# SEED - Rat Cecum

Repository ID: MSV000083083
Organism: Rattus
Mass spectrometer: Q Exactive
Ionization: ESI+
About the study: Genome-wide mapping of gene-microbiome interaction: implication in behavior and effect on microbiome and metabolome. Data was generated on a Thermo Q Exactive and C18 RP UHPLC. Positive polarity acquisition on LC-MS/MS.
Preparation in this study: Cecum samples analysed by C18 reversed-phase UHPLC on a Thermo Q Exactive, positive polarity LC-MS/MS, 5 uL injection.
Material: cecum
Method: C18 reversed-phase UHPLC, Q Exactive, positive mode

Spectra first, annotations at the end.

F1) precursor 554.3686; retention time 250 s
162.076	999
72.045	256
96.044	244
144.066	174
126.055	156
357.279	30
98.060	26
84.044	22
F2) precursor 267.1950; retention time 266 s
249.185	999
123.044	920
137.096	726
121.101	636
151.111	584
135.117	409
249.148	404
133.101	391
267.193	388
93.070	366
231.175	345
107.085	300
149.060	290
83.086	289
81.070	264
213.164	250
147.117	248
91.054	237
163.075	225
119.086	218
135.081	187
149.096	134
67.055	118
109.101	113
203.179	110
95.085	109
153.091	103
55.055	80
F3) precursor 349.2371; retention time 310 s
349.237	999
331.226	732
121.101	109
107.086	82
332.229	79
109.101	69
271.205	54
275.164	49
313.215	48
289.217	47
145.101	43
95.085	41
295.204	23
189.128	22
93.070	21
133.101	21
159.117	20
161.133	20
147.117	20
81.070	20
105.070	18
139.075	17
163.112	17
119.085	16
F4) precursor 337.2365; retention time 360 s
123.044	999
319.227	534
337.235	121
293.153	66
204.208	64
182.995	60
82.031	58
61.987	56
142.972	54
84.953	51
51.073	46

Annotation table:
F1 (554.3686): The ion is C30H52NO8+. Class: Steroids and steroid derivatives.
Peak assignments: 72.045 C3H6NO+; 96.044 C5H6NO+; 126.055 C6H8NO2+; 144.066 C6H10NO3+; 162.076 C6H12NO4+
F2 (267.1950): The ion is C16H27O3+.
Peak assignments: 55.055 C4H7+; 67.055 C5H7+; 81.070 C6H9+; 83.086 C6H11+; 91.054 C7H7+; 93.070 C7H9+; 95.085 C7H11+; 107.085 C8H11+; 109.101 C8H13+; 119.086 C9H11+; 121.101 C9H13+; 123.044 C7H7O2+; 133.101 C10H13+; 135.081 C9H11O+; 135.117 C10H15+; 137.096 C9H13O+; 147.117 C11H15+; 149.096 C10H13O+; 151.111 C10H15O+; 153.091 C9H13O2+; 203.179 C15H23+ (loss of CH2O2 + H2O); 213.164 C16H21+ (loss of 3 H2O); 231.175 C16H23O+ (loss of 2 H2O); 249.185 C16H25O2+ (loss of H2O); 267.193 C16H27O3+ (precursor)
F3 (349.2371): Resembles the [M+H]+ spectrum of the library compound (COC(=O)CCC(C)C1CCC2C3CC(=O)C4CC(O)CCC4(C)C3CCC12C, m/z 405.2999); the precursor differs by -C4H8. So [M+H]+ of C21H32O4. Treat the relationship as a lead only.
Peak assignments: 81.070 C6H9+; 93.070 C7H9+; 95.085 C7H11+; 105.070 C8H9+; 107.086 C8H11+; 109.101 C8H13+; 119.085 C9H11+; 121.101 C9H13+; 133.101 C10H13+; 145.101 C11H13+; 147.117 C11H15+; 159.117 C12H15+; 161.133 C12H17+; 163.112 C11H15O+; 189.128 C13H17O+; 313.215 C21H29O2+ (loss of 2 H2O); 331.226 C21H31O3+ (loss of H2O); 349.237 C21H33O4+ (precursor)
F4 (337.2365): The ion is C20H33O4+.
Peak assignments: 123.044 C7H7O2+; 319.227 C20H31O3+ (loss of H2O); 337.235 C20H33O4+ (precursor)
